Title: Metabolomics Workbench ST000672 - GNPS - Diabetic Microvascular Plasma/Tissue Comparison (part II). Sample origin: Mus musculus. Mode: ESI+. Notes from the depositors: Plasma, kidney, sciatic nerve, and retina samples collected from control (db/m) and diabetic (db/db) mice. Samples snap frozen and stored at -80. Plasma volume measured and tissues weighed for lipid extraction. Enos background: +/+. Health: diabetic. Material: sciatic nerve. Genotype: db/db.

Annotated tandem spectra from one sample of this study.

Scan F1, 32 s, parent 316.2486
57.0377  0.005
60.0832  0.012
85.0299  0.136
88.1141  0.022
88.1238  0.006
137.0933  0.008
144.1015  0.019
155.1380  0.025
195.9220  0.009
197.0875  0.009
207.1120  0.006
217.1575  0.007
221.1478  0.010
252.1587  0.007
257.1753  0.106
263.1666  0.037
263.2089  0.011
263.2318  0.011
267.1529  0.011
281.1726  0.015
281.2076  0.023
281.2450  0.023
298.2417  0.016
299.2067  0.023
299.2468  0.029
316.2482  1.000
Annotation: Fragments are those of a acylcarnitine. Mass fits CAR 10:0, C17H33NO4, as [M+H]+.
Assigned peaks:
316.2482 precursor
257.1753 C14H25O4+ loss of C3H9N
144.1015 C7H14NO2+ loss of C10H20O2

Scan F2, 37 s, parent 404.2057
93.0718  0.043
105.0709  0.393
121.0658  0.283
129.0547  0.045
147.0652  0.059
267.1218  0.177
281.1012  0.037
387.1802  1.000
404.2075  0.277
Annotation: Likely formula C22H26O6 ([M+NH4]+, ion C22H30NO6+).
Assigned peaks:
404.2075 precursor
387.1802 C22H27O6+ loss of NH3
267.1218 C14H19O5+ loss of C8H11NO
147.0652 C6H11O4+
129.0547 C6H9O3+
121.0658 C8H9O+
105.0709 C8H9+
Candidates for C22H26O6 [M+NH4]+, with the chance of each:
Cc1ccc(C2OC3COC(c4ccc(C)cc4)OC3C(C(O)CO)O2)cc1 (0.47)
Cc1cccc(C2OC3COC(c4cccc(C)c4)OC3C(C(O)CO)O2)c1 (0.06)
Cc1ccccc1C1OC2COC(c3ccccc3C)OC2C(C(O)CO)O1 (0.05)
Cc1ccc(C2OCC(C3OC(c4ccc(C)cc4)OC3C(O)CO)O2)cc1 (0.04)
something else (0.38)

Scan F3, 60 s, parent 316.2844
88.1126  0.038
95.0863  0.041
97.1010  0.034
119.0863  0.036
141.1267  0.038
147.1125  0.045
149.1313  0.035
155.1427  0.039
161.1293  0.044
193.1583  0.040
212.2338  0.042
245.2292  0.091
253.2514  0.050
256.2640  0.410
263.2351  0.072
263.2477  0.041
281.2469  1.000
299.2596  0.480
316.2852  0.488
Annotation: Composition C18H38NO3+; not identified further. Likely class: Fatty Acyls.
Assigned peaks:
316.2852 precursor
299.2596 C18H35O3+ loss of NH3
281.2469 C18H33O2+ loss of H2O + NH3
256.2640 C16H34NO+ loss of C2H4O2
95.0863 C7H11+

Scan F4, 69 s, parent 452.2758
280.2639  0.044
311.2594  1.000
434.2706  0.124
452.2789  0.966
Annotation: LPE 16:1, C21H42NO7P, [M+H]+; lysophosphatidylethanolamine by its class-specific fragments.
Assigned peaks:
452.2789 precursor
311.2594 C19H35O3+ loss of C2H8NO4P
280.2639 C18H34NO+ loss of C3H9O6P

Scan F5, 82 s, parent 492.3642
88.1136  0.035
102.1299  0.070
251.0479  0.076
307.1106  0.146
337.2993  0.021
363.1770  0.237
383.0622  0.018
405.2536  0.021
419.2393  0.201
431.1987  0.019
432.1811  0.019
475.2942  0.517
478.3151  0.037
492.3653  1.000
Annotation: Unknown.

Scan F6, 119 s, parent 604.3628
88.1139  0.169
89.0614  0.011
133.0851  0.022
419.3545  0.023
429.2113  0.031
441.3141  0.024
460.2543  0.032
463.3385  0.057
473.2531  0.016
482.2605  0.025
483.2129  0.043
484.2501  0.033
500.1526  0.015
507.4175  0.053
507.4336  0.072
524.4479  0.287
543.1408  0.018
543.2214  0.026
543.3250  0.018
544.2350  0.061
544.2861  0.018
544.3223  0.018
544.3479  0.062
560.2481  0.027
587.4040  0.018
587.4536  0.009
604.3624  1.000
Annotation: No annotation.

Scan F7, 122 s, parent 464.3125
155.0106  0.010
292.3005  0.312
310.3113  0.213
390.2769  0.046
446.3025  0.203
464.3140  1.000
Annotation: [M+H]+ of LPE O-18:2, C23H46NO6P.
Assigned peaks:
464.3140 precursor
446.3025 C23H45NO5P+ loss of H2O
390.2769 C20H41NO4P+ loss of C3H6O2
310.3113 C20H40NO+ loss of C3H7O5P
292.3005 C20H38N+ loss of C3H9O6P

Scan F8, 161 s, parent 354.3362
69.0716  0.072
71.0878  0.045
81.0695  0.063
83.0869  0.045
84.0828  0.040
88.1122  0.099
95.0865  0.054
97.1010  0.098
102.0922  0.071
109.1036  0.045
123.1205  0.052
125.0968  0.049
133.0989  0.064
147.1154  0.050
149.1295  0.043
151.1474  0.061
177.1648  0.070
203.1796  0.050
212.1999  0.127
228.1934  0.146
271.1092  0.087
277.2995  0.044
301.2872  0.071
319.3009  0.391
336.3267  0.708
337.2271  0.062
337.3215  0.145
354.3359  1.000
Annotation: Composition C22H44NO2+; not identified further.
Assigned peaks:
354.3359 precursor
336.3267 C22H42NO+ loss of H2O
319.3009 C22H39O+ loss of H2O + NH3
177.1648 C13H21+ loss of C9H23NO2
151.1474 C11H19+
125.0968 C8H13O+
102.0922 C5H12NO+
97.1010 C7H13+
95.0865 C7H11+
88.1122 C5H14N+
81.0695 C6H9+
